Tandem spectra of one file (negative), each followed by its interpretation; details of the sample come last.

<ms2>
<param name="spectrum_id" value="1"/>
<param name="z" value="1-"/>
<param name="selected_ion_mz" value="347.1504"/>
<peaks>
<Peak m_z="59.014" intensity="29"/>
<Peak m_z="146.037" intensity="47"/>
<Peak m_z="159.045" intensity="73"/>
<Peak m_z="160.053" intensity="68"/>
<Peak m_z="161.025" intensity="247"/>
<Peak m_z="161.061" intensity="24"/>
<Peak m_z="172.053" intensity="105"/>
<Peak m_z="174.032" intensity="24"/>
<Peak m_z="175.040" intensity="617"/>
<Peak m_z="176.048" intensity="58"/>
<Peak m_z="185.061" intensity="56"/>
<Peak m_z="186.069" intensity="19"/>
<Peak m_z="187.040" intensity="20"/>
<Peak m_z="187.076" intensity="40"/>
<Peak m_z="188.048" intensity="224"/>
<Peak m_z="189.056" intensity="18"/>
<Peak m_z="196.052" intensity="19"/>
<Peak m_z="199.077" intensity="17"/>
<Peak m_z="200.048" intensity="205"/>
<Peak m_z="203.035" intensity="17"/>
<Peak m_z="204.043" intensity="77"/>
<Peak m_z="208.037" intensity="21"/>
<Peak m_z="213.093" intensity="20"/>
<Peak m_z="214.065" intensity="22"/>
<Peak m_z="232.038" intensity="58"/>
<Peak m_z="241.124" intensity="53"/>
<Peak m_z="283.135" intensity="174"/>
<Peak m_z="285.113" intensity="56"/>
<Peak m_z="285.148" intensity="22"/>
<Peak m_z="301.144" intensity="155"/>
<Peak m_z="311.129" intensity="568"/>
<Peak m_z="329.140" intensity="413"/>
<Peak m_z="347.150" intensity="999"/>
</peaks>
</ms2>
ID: Composition C19H23O6-; not identified further. Energy setting: 27.5.
Peaks:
  59.014: C2H3O2-
  159.045: C10H7O2-
  160.053: C10H8O2-•
  161.025: C9H5O3-
  172.053: C11H8O2-•
  175.040: C10H7O3-
  185.061: C12H9O2-
  187.076: C12H11O2-
  188.048: C11H8O3-•
  200.048: C12H8O3-•
  204.043: C11H8O4-•
  241.124: C16H17O2-
  283.135: C18H19O3- loss of CH2O2 + H2O
  285.113: C17H17O4- loss of C2H6O2
  301.144: C18H21O4- loss of CH2O2
  311.129: C19H19O4- loss of 2 H2O
  329.140: C19H21O5- loss of H2O
  347.150: precursor

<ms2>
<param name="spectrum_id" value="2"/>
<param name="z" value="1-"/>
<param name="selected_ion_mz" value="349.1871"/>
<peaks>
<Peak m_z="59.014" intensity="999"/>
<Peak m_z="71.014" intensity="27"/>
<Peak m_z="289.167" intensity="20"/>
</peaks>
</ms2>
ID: Ion C16H29O8-, likely [M-H]- of C16H30O8; structure open. Class: Fatty Acyls. Energy setting: 27.5.
Peaks:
  59.014: C2H3O2-

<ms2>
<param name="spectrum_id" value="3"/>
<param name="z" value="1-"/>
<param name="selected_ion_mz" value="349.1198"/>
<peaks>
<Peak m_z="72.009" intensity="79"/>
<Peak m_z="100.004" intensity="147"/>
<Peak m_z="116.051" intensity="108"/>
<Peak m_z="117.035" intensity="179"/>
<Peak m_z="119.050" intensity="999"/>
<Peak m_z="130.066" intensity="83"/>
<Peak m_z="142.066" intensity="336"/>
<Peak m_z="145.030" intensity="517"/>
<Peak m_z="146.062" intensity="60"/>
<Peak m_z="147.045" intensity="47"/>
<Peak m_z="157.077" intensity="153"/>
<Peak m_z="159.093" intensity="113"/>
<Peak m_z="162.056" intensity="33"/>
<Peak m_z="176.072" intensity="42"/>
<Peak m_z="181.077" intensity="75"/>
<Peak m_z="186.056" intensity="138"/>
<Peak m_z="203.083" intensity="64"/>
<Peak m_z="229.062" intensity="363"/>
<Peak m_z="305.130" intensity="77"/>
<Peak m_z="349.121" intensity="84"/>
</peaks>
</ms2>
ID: Composition C20H17N2O4-; not identified further. Class: Carboxylic acids and derivatives. Energy setting: 27.5.
Peaks:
  72.009: C2H2NO2-
  100.004: C3H2NO3-
  116.051: C8H6N-
  117.035: C8H5O-
  119.050: C8H7O-
  130.066: C9H8N-
  142.066: C10H8N-
  145.030: C9H5O2-
  146.062: C9H8NO-
  147.045: C9H7O2-
  157.077: C10H9N2-
  159.093: C10H11N2-
  176.072: C10H10NO2-
  181.077: C12H9N2-
  186.056: C11H8NO2-
  203.083: C11H11N2O2-
  229.062: C12H9N2O3-
  305.130: C19H17N2O2- loss of CO2
  349.121: precursor

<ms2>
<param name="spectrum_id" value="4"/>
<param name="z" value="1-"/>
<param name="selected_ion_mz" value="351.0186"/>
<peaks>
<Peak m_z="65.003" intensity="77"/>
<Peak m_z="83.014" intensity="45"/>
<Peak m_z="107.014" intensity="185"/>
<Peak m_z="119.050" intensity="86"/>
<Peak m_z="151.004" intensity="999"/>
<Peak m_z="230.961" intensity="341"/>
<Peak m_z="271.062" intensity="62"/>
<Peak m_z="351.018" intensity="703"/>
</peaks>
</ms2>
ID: Ion C15H11O8S-, likely [M-H]- of C15H12O8S; structure open. Energy setting: 27.5.
Candidates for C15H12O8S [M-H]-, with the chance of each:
  0.10 Naringenin 7-sulfate, O=C1CC(c2ccc(O)cc2)Oc2cc(OS(=O)(=O)O)cc(O)c21
  0.04 O=C1CC(c2ccc(O)cc2)Oc2cc(O)cc(OS(=O)(=O)O)c21
  0.86 not listed
Peaks:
  65.003: C4HO-
  83.014: C4H3O2-
  119.050: C8H7O-
  271.062: C15H11O5- loss of SO3
  351.018: precursor

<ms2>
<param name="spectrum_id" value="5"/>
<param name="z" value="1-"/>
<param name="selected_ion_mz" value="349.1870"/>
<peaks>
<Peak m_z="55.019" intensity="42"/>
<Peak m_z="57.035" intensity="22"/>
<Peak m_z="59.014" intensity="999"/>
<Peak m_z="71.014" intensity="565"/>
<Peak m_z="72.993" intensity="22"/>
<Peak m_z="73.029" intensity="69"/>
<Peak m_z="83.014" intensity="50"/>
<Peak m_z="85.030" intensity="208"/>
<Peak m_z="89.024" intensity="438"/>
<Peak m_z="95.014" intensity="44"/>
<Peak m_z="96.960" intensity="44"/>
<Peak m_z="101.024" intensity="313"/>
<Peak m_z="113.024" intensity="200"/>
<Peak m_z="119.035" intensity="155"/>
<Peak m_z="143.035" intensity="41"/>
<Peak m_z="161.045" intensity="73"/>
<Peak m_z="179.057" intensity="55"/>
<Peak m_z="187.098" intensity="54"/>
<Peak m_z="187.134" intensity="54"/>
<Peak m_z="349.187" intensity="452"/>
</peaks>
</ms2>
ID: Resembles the [M-H]- spectrum of 2-(6-hydroxy-2,6-dimethylocta-2,7-dienoxy)-6-(hydroxymethyl)oxane-3,4,5-triol (C=CC(C)(O)CCC=C(C)COC1OC(CO)C(O)C(O)C1O, m/z 331.1762); the precursor differs by +H2O. That gives C16H29O8-. Probably water added: a hydrated form, or a less dehydrated ion of the same compound; the site is not known. Energy setting: 27.5.
Peaks:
  55.019: C3H3O-
  57.035: C3H5O-
  59.014: C2H3O2-
  71.014: C3H3O2-
  72.993: C2HO3-
  73.029: C3H5O2-
  83.014: C4H3O2-
  85.030: C4H5O2-
  89.024: C3H5O3-
  95.014: C5H3O2-
  101.024: C4H5O3-
  113.024: C5H5O3-
  119.035: C4H7O4-
  143.035: C6H7O4-
  161.045: C6H9O5-
  179.057: C6H11O6-
  187.134: C10H19O3-
  349.187: precursor

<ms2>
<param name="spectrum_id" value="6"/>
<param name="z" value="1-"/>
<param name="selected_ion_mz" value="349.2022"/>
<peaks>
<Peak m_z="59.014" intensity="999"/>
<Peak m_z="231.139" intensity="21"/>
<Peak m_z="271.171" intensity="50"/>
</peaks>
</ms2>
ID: Composition C20H29O5-; not identified further. Energy setting: 27.5.
Candidates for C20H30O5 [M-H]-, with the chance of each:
  0.13 CCC=CCC1=C(CCCCC(CCC(=O)O)OC(C)=O)CCC1=O
  0.87 not listed
Peaks:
  59.014: C2H3O2-
  271.171: C18H23O2- loss of C2H6O3

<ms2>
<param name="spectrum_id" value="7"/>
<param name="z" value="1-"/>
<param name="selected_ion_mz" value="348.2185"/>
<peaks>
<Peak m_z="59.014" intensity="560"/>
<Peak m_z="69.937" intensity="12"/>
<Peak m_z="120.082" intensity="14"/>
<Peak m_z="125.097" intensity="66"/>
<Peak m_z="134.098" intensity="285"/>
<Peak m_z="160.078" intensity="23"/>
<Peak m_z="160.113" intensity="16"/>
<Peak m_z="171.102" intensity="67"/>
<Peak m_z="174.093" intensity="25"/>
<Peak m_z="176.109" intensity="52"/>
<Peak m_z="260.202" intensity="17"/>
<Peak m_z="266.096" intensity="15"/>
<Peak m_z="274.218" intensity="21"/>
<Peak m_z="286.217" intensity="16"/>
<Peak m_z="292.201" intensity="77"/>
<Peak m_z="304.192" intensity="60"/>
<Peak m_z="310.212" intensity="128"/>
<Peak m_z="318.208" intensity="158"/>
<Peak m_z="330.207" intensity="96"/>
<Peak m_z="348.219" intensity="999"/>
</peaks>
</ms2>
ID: Ion formula probably C20H30NO4-. Energy setting: 27.5.
Peaks:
  59.014: C2H3O2-
  125.097: C8H13O-
  134.098: C9H12N-
  160.078: C10H10NO-
  171.102: C9H15O3-
  174.093: C11H12NO-
  176.109: C11H14NO-
  304.192: C18H26NO3- loss of C2H4O
  318.208: C19H28NO3- loss of CH2O
  330.207: C20H28NO3- loss of H2O
  348.219: precursor

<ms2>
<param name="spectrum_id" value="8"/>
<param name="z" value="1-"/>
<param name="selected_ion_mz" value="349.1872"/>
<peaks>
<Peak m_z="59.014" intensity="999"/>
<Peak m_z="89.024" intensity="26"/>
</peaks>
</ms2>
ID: Ion C16H29O8-, likely [M-H]- of C16H30O8; structure open. Energy setting: 27.5.
Peaks:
  59.014: C2H3O2-

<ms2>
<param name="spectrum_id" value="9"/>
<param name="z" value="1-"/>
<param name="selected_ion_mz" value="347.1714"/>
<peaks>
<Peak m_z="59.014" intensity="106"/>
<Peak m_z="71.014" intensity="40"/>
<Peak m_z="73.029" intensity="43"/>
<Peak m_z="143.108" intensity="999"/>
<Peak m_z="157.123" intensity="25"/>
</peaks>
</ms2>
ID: Composition C16H27O8-; not identified further. Energy setting: 27.5.
Peaks:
  59.014: C2H3O2-
  71.014: C3H3O2-
  73.029: C3H5O2-
  143.108: C8H15O2-

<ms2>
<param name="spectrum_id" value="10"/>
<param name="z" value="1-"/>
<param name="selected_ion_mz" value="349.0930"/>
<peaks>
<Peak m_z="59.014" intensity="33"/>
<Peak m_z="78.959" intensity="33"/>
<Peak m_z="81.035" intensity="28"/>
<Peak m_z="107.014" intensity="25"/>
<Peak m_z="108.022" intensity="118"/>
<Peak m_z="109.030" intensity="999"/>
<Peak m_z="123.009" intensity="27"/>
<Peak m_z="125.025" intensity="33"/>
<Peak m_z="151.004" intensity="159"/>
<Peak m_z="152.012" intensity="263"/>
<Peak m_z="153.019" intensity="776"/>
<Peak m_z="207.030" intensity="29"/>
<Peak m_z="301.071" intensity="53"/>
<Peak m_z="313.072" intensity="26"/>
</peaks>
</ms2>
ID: Composition C17H17O8-; not identified further. Class: Benzene and substituted derivatives. Energy setting: 27.5.
Peaks:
  108.022: C6H4O2-•
  109.030: C6H5O2-
  152.012: C7H4O4-•
  153.019: C7H5O4-

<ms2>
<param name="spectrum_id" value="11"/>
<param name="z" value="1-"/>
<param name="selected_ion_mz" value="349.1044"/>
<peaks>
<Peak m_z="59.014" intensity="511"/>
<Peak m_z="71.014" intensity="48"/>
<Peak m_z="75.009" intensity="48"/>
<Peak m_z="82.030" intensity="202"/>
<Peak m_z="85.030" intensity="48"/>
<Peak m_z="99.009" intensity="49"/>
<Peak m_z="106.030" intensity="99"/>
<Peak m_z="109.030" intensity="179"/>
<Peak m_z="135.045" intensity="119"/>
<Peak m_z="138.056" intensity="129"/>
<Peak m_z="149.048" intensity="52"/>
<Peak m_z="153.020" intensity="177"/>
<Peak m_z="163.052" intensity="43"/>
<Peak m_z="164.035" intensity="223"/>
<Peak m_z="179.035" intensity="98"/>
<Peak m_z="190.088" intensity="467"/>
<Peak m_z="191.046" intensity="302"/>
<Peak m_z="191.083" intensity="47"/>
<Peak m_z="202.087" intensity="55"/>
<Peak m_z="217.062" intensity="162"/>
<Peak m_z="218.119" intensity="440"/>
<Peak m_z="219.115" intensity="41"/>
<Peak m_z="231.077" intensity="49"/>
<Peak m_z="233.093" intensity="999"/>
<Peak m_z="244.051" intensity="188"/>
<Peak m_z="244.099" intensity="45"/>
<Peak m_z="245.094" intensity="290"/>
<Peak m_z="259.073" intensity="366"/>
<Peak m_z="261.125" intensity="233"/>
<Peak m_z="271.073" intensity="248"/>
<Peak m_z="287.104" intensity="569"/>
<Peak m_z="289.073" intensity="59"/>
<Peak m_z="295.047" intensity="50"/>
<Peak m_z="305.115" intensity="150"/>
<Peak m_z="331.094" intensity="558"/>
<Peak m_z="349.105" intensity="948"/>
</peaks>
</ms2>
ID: Ion C16H17N2O7-, likely [M-H]- of C16H18N2O7; structure open. Energy setting: 27.5.
Peaks:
  59.014: C2H3O2-
  71.014: C3H3O2-
  75.009: C2H3O3-
  82.030: C4H4NO-
  85.030: C4H5O2-
  99.009: C4H3O3-
  106.030: C6H4NO-
  109.030: C6H5O2-
  135.045: C8H7O2-
  138.056: C7H8NO2-
  153.020: C7H5O4-
  163.052: C8H7N2O2-
  164.035: C8H6NO3-
  179.035: C9H7O4-
  190.088: C11H12NO2-
  191.046: C9H7N2O3-
  191.083: C10H11N2O2-
  202.087: C12H12NO2-
  217.062: C11H9N2O3-
  218.119: C13H16NO2-
  219.115: C12H15N2O2-
  231.077: C12H11N2O3-
  233.093: C12H13N2O3-
  245.094: C13H13N2O3-
  259.073: C13H11N2O4- loss of C3H6O3
  261.125: C14H17N2O3- loss of C2O4
  271.073: C14H11N2O4- loss of C2H6O3
  287.104: C15H15N2O4- loss of CH2O3
  305.115: C15H17N2O5- loss of CO2
  331.094: C16H15N2O6- loss of H2O
  349.105: precursor

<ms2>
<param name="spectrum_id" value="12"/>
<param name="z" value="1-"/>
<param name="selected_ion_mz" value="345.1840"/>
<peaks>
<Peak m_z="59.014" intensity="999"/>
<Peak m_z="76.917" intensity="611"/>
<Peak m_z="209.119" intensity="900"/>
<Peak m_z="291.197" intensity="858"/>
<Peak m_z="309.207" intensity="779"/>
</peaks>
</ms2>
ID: Ion C18H30ClO4-, likely [M+Cl]- of C18H30O4; structure open. Energy setting: 27.5.
Peaks:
  59.014: C2H3O2-
  209.119: C12H17O3-
  291.197: C18H27O3- loss of H3ClO
  309.207: C18H29O4- loss of HCl

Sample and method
Source given for the study: Alsophila spinulosa
MS platform: Q Exactive
Title: Reference metabolome of Alsophila spinulosa, several tissues, redundant spectra removed
